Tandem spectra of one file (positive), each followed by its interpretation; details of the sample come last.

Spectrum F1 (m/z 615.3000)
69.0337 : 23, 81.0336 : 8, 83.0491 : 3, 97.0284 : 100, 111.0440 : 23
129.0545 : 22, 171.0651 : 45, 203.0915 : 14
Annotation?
Unassigned. Retention time: 76 s.

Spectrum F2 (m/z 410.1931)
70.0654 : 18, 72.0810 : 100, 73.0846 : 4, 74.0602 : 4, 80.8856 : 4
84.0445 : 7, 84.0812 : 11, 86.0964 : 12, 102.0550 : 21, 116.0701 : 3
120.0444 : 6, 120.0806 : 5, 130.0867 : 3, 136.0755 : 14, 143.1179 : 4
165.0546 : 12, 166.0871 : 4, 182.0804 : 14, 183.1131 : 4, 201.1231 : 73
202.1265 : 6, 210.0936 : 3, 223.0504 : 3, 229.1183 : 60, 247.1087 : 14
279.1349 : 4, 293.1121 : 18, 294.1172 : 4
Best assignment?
C19H28N3O7+; most likely C19H27N3O7 as [M+H]+. No structure assigned. Class: Polypeptides. Retention time: 95 s.
Peak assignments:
  70.0654 C4H8N+
  72.0810 C4H10N+
  84.0445 C4H6NO+
  84.0812 C5H10N+
  86.0964 C5H12N+
  102.0550 C4H8NO2+
  120.0444 C7H6NO+
  120.0806 C8H10N+
  136.0755 C8H10NO+
  165.0546 C9H9O3+
  182.0804 C9H12NO3+
  183.1131 C9H15N2O2+
  201.1231 C9H17N2O3+
  229.1183 C10H17N2O4+
  247.1087 C13H15N2O3+
  293.1121 C14H17N2O5+
Structure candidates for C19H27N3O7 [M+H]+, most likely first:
  0.48 Val-Glu-Tyr, CC(C)C(N)C(=O)NC(CCC(=O)O)C(=O)NC(Cc1ccc(O)cc1)C(=O)O
  0.08 Glu-Val-Tyr, CC(C)C(NC(=O)C(N)CCC(=O)O)C(=O)NC(Cc1ccc(O)cc1)C(=O)O
  0.44 something else

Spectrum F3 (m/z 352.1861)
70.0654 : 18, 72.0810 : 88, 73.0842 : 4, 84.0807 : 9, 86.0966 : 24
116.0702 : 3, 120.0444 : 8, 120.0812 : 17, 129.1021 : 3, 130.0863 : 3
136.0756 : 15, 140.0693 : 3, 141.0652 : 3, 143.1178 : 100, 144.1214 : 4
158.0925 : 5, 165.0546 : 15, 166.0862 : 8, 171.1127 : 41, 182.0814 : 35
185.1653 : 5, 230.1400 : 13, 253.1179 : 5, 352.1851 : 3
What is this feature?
C17H26N3O5+; most likely C17H25N3O5 as [M+H]+. No structure assigned. Class: Polypeptides. Retention time: 90 s.
Peak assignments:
  70.0654 C4H8N+
  72.0810 C4H10N+
  84.0807 C5H10N+
  86.0966 C5H12N+
  120.0444 C7H6NO+
  120.0812 C8H10N+
  136.0756 C8H10NO+
  143.1178 C7H15N2O+
  158.0925 C6H12N3O2+
  165.0546 C9H9O3+
  166.0862 C9H12NO2+
  171.1127 C8H15N2O2+
  182.0814 C9H12NO3+
  185.1653 C10H21N2O+
  230.1400 C11H20NO4+
  253.1179 C12H17N2O4+ (loss of C5H9NO)
  352.1851 precursor
Structure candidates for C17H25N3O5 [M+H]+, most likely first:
  0.51 Ala-Val-Tyr, CC(N)C(=O)NC(C(=O)NC(Cc1ccc(O)cc1)C(=O)O)C(C)C
  0.10 Val-Ala-Tyr, CC(NC(=O)C(N)C(C)C)C(=O)NC(Cc1ccc(O)cc1)C(=O)O
  0.08 Gly-Leu-Tyr, CC(C)CC(NC(=O)CN)C(=O)NC(Cc1ccc(O)cc1)C(=O)O
  0.31 something else

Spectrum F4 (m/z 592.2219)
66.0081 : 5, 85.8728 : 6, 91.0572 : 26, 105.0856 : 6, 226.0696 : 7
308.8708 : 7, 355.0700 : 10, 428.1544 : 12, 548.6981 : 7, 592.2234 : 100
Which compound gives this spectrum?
Unknown. Retention time: 79 s.

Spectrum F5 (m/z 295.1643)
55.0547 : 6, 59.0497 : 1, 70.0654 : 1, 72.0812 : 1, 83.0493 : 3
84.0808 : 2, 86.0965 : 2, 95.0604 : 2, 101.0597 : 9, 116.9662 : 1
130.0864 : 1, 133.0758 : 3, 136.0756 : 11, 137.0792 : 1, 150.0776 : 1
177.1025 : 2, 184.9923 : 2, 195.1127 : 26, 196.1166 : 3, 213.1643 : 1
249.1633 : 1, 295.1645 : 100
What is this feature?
Ion formula C15H23N2O4+; adduct and structure open. Retention time: 106 s.
Peak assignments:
  55.0547 C4H7+
  70.0654 C4H8N+
  83.0493 C5H7O+
  84.0808 C5H10N+
  86.0965 C5H12N+
  95.0604 C5H7N2+
  101.0597 C5H9O2+
  133.0758 C8H9N2+
  136.0756 C8H10NO+
  177.1025 C10H13N2O+
  195.1127 C10H15N2O2+
  295.1645 precursor

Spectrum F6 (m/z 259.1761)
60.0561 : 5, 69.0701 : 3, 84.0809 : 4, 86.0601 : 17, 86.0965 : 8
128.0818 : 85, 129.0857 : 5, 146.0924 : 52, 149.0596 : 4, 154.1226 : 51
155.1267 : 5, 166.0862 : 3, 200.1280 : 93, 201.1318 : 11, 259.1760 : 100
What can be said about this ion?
C11H23N4O3+; most likely C11H22N4O3 as [M+H]+. No structure assigned. Class: Carboxylic acids and derivatives. Retention time: 105 s.
Peak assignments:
  84.0809 C5H10N+
  86.0601 C4H8NO+
  86.0965 C5H12N+
  128.0818 C5H10N3O+
  146.0924 C5H12N3O2+
  154.1226 C9H16NO+
  200.1280 C10H18NO3+ (loss of CH5N3)
  259.1760 precursor

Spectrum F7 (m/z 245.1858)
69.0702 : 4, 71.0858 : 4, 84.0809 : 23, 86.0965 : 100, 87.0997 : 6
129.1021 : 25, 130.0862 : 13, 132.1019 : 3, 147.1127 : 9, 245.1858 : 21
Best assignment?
Level 3: C12H24N2O3 | [M+H]+ | Leucylleucine or isomer | CC(C)CC(N)C(=O)NC(CC(C)C)C(=O)O Alternative with the same formula: H-Leu-Ile-OH (CCC(C)C(NC(=O)C(N)CC(C)C)C(=O)O). Belongs to Carboxylic acids and derivatives. Retention time: 103 s.
Peak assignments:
  86.0965 C5H12N+
  132.1019 C6H14NO2+
  147.1127 C6H15N2O2+ (loss of C6H10O)
  245.1858 precursor

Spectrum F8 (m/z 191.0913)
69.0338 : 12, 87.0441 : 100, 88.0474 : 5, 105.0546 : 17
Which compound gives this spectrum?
C8H15O5+; most likely C8H14O5 as [M+H]+. No structure assigned. Retention time: 108 s.
Peak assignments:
  69.0338 C4H5O+
  87.0441 C4H7O2+
  105.0546 C4H9O3+ (loss of C4H6O2)
Structure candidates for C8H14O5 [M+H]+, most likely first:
  0.26 CC(O)CC(=O)OC(C)CC(=O)O
  0.74 something else

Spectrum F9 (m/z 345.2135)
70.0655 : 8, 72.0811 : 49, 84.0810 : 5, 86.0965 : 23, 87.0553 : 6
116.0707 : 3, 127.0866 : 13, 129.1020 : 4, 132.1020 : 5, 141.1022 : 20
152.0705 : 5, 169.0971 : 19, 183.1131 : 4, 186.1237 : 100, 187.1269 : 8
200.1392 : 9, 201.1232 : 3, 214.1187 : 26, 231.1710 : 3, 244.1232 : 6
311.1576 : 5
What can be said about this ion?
C15H29N4O5+; most likely C15H28N4O5 as [M+H]+. No structure assigned. Retention time: 112 s.
Peak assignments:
  70.0655 C4H8N+
  72.0811 C4H10N+
  84.0810 C5H10N+
  86.0965 C5H12N+
  87.0553 C3H7N2O+
  127.0866 C6H11N2O+
  132.1020 C6H14NO2+
  141.1022 C7H13N2O+
  152.0705 C8H10NO2+
  169.0971 C8H13N2O2+
  186.1237 C8H16N3O2+
  200.1392 C9H18N3O2+
  214.1187 C9H16N3O3+
Structure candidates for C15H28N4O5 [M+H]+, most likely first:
  0.11 Asn-Val-Ile, CCC(C)C(NC(=O)C(NC(=O)C(N)CC(N)=O)C(C)C)C(=O)O
  0.05 Asn-Val-Leu, CC(C)CC(NC(=O)C(NC(=O)C(N)CC(N)=O)C(C)C)C(=O)O
  0.84 something else

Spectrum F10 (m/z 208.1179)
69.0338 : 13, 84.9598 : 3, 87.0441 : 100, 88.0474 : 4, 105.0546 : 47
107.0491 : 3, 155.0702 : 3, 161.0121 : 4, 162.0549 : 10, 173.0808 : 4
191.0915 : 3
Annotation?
C8H18NO5+; most likely C8H14O5 as [M+NH4]+. No structure assigned. Retention time: 108 s.
Peak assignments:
  69.0338 C4H5O+
  87.0441 C4H7O2+
  105.0546 C4H9O3+
  173.0808 C8H13O4+ (loss of H2O + NH3)
Structure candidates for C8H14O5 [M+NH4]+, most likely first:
  0.18 CC(O)CC(=O)OC(C)CC(=O)O
  0.03 4-hydroxybutanoyl 3-hydroxybutanoate, CC(O)CC(=O)OC(=O)CCCO
  0.79 something else

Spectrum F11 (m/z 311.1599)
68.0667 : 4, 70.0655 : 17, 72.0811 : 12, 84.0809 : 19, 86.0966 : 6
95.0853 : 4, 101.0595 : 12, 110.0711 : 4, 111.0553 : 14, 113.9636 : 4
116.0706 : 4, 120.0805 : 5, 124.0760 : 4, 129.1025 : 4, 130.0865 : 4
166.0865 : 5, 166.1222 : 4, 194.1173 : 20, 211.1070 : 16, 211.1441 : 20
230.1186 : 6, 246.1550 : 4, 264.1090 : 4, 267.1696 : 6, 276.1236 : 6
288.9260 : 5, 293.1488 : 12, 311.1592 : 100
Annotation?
Tentative composition C15H23N2O5+. Retention time: 84 s.
Peak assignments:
  70.0655 C4H8N+
  72.0811 C4H10N+
  84.0809 C5H10N+
  86.0966 C5H12N+
  95.0853 C7H11+
  101.0595 C5H9O2+
  111.0553 C5H7N2O+
  116.0706 C5H10NO2+
  120.0805 C8H10N+
  124.0760 C7H10NO+
  129.1025 C6H13N2O+
  130.0865 C6H12NO2+
  166.0865 C9H12NO2+
  166.1222 C10H16NO+
  194.1173 C11H16NO2+
  211.1070 C10H15N2O3+
  211.1441 C11H19N2O2+
  230.1186 C14H16NO2+ (loss of CH7NO3)
  264.1090 C13H16N2O4+•
  267.1696 C14H23N2O3+ (loss of CO2)
  276.1236 C15H18NO4+ (loss of H2O + NH3)
  293.1488 C15H21N2O4+ (loss of H2O)
  311.1592 precursor

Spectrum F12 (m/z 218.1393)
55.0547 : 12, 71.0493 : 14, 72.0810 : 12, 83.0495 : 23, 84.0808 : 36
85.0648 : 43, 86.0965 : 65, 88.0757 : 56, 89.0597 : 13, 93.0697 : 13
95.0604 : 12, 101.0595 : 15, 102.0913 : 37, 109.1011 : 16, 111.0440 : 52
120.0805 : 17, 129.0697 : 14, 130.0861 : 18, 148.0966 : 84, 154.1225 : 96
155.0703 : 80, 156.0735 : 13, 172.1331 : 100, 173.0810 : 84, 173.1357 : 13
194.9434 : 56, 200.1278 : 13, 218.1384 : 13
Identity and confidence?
Ion formula C10H20NO4+; adduct and structure open. Class: Carboxylic acids and derivatives. Retention time: 89 s.
Peak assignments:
  55.0547 C4H7+
  71.0493 C4H7O+
  72.0810 C4H10N+
  83.0495 C5H7O+
  84.0808 C5H10N+
  85.0648 C5H9O+
  86.0965 C5H12N+
  88.0757 C4H10NO+
  89.0597 C4H9O2+
  93.0697 C7H9+
  101.0595 C5H9O2+
  102.0913 C5H12NO+
  109.1011 C8H13+
  111.0440 C6H7O2+
  120.0805 C8H10N+ (loss of C2H10O4)
  129.0697 C10H9+ (loss of H11NO4)
  130.0861 C6H12NO2+ (loss of C4H8O2)
  148.0966 C6H14NO3+ (loss of C4H6O)
  154.1225 C9H16NO+ (loss of CH2O2 + H2O)
  155.0703 C8H11O3+ (loss of C2H9NO)
  172.1331 C9H18NO2+ (loss of CH2O2)
  173.0810 C8H13O4+ (loss of C2H7N)
  200.1278 C10H18NO3+ (loss of H2O)
  218.1384 precursor

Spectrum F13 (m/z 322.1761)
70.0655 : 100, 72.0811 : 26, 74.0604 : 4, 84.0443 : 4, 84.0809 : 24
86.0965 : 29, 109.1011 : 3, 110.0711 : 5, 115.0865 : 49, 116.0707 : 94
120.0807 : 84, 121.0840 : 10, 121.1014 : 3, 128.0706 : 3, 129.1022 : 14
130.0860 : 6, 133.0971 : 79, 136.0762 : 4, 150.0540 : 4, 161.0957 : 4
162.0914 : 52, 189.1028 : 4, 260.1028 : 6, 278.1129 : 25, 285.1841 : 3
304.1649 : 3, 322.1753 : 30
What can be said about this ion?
C16H24N3O4+; most likely C16H23N3O4 as [M+H]+. No structure assigned. Class: Carboxylic acids and derivatives. Retention time: 100 s.
Peak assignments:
  70.0655 C4H8N+
  72.0811 C4H10N+
  84.0809 C5H10N+
  86.0965 C5H12N+
  110.0711 C5H8N3+
  115.0865 C5H11N2O+
  116.0707 C5H10NO2+
  120.0807 C8H10N+
  129.1022 C6H13N2O+
  130.0860 C6H12NO2+
  133.0971 C5H13N2O2+
  136.0762 C8H10NO+
  161.0957 C11H13O+
  162.0914 C10H12NO+
  189.1028 C11H13N2O+
  260.1028 C13H14N3O3+ (loss of C3H10O)
  278.1129 C13H16N3O4+ (loss of C3H8)
  322.1753 precursor
Structure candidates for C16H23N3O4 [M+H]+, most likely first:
  0.18 CC(=O)NC(Cc1ccccc1)C(=O)NC(CCCN)C(=O)O (in silico)
  0.82 something else

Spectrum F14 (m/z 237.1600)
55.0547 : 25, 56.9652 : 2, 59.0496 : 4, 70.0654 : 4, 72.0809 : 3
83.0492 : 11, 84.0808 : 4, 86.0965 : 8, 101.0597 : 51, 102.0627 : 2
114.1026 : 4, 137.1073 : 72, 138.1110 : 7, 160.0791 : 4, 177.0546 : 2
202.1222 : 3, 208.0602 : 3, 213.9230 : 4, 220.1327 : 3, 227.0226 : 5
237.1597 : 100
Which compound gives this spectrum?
Ion formula C13H21N2O2+; adduct and structure open. Retention time: 99 s.
Peak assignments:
  55.0547 C4H7+
  59.0496 C3H7O+
  70.0654 C4H8N+
  83.0492 C5H7O+
  84.0808 C5H10N+
  86.0965 C5H12N+
  101.0597 C5H9O2+
  137.1073 C8H13N2+
  202.1222 C13H16NO+ (loss of H2O + NH3)
  220.1327 C13H18NO2+ (loss of NH3)
  237.1597 precursor

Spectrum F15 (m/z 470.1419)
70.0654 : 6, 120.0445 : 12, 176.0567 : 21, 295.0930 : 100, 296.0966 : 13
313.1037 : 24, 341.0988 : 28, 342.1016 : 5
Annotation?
C20H20N7O7+; most likely C20H19N7O7 as [M+H]+. No structure assigned. Class: Carboxylic acids and derivatives. Retention time: 101 s.
Peak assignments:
  70.0654 C4H8N+
  120.0445 C7H6NO+
  341.0988 C15H13N6O4+
Structure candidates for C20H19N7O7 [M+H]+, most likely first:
  0.45 N=c1nc(O)c2nc(CN(C=O)c3ccc(C(=O)NC(CCC(=O)O)C(=O)O)cc3)cnc2[nH]1
  0.55 something else

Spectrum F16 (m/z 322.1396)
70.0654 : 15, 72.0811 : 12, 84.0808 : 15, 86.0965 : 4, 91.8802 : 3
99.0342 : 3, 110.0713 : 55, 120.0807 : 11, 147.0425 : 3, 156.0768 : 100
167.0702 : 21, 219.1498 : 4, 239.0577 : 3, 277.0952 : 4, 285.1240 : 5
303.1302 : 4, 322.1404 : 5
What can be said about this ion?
C15H20N3O5+; most likely C15H19N3O5 as [M+H]+. No structure assigned. Class: Carboxylic acids and derivatives. Retention time: 80 s.
Peak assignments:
  70.0654 C4H8N+
  72.0811 C4H10N+
  84.0808 C5H10N+
  110.0713 C5H8N3+
  120.0807 C8H10N+
  156.0768 C6H10N3O2+
  167.0702 C9H11O3+
  219.1498 C13H19N2O+
  322.1404 precursor
Structure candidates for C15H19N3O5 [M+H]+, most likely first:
  0.15 COc1cc(CNC(Cc2cnc[nH]2)C(=O)O)cc(OC)c1O
  0.85 something else

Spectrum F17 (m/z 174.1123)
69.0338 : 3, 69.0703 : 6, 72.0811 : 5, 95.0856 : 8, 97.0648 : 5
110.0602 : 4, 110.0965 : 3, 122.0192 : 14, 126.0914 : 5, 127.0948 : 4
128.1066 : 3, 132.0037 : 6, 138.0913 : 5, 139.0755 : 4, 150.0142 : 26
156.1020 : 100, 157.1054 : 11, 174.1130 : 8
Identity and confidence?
Ion formula C8H16NO3+; adduct and structure open. Retention time: 113 s.
Peak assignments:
  69.0703 C5H9+
  72.0811 C4H10N+
  95.0856 C7H11+ (loss of CH5NO3)
  97.0648 C6H9O+ (loss of C2H7NO2)
  126.0914 C7H12NO+ (loss of CH4O2)
  138.0913 C8H12NO+ (loss of 2 H2O)
  139.0755 C8H11O2+ (loss of H2O + NH3)
  156.1020 C8H14NO2+ (loss of H2O)
  174.1130 precursor

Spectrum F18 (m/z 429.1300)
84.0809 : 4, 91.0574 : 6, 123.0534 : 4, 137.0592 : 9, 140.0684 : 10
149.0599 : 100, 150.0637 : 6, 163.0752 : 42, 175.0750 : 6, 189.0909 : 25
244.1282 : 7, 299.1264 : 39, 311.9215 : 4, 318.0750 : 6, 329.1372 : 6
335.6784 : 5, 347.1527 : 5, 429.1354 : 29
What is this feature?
Unassigned. Retention time: 75 s.

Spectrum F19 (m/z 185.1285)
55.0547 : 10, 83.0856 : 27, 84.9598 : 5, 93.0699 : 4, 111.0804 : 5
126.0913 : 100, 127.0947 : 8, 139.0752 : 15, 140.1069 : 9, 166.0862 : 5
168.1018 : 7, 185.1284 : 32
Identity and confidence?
Ion formula C9H17N2O2+; adduct and structure open. Retention time: 106 s.
Peak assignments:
  55.0547 C4H7+
  83.0856 C6H11+
  93.0699 C7H9+ (loss of C2H8N2O2)
  111.0804 C7H11O+ (loss of C2H6N2O)
  126.0913 C7H12NO+ (loss of C2H5NO)
  139.0752 C8H11O2+ (loss of CH6N2)
  140.1069 C8H14NO+ (loss of CH3NO)
  168.1018 C9H14NO2+ (loss of NH3)
  185.1284 precursor

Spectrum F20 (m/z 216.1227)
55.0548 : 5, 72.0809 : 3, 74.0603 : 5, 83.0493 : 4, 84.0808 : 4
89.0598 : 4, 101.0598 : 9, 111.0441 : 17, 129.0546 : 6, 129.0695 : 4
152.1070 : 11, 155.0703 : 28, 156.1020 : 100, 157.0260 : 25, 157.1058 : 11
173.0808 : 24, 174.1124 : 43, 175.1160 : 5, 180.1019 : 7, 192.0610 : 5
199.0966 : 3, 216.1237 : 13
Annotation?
Ion formula C10H18NO4+; adduct and structure open. Retention time: 78 s.
Peak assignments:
  55.0548 C4H7+
  74.0603 C3H8NO+
  83.0493 C5H7O+
  84.0808 C5H10N+
  89.0598 C4H9O2+
  101.0598 C5H9O2+
  111.0441 C6H7O2+
  129.0546 C6H9O3+ (loss of C4H9NO)
  152.1070 C9H14NO+ (loss of CH2O2 + H2O)
  155.0703 C8H11O3+ (loss of C2H7NO)
  156.1020 C8H14NO2+ (loss of C2H4O2)
  173.0808 C8H13O4+ (loss of C2H5N)
  174.1124 C8H16NO3+ (loss of C2H2O)
  180.1019 C10H14NO2+ (loss of 2 H2O)
  216.1237 precursor

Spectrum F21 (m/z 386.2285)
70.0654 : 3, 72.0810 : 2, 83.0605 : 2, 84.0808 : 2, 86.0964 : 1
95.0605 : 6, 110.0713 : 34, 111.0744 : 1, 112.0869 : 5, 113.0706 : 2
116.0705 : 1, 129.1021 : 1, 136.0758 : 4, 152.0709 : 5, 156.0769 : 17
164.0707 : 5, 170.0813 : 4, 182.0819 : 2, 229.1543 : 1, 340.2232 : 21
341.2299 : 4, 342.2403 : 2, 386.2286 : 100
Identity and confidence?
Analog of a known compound (CCCCCC(C)NC(Cc1cnc[nH]1)C(=O)O); mass difference +132.0423, +C5H8O4. Ion C18H32N3O6+, neutral C18H31N3O6. The link is tentative. Retention time: 103 s.
Peak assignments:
  83.0605 C4H7N2+
  95.0605 C5H7N2+
  110.0713 C5H8N3+
  112.0869 C5H10N3+
  156.0769 C6H10N3O2+
  340.2232 C17H30N3O4+ (loss of CH2O2)
  342.2403 C17H32N3O4+ (loss of CO2)
  386.2286 precursor

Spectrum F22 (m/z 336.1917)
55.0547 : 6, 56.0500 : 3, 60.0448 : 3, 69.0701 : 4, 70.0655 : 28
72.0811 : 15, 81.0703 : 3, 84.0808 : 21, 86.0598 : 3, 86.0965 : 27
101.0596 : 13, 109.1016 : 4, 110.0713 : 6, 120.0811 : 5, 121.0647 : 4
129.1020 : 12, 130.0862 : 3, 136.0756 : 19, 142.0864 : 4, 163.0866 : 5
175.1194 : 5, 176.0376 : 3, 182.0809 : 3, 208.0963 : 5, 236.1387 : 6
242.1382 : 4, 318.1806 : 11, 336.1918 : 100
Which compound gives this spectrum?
Tentative composition C17H26N3O4+. Retention time: 100 s.
Peak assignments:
  55.0547 C4H7+
  56.0500 C3H6N+
  60.0448 C2H6NO+
  69.0701 C5H9+
  70.0655 C4H8N+
  72.0811 C4H10N+
  81.0703 C6H9+
  84.0808 C5H10N+
  86.0598 C4H8NO+
  86.0965 C5H12N+
  101.0596 C5H9O2+
  109.1016 C8H13+
  110.0713 C5H8N3+
  120.0811 C8H10N+
  121.0647 C8H9O+
  129.1020 C6H13N2O+
  130.0862 C6H12NO2+
  136.0756 C8H10NO+
  142.0864 C7H12NO2+
  163.0866 C9H11N2O+
  182.0809 C9H12NO3+
  208.0963 C11H14NO3+
  236.1387 C12H18N3O2+
  242.1382 C12H20NO4+ (loss of C5H6N2)
  318.1806 C17H24N3O3+ (loss of H2O)
  336.1918 precursor

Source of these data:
Organism or sample type: Rattus norvegicus
MS platform: Q Exactive
Study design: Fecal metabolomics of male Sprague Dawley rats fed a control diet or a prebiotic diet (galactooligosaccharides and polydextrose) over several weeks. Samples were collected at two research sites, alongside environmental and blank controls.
Material: feces
Title: ONR RatStudy
Accession: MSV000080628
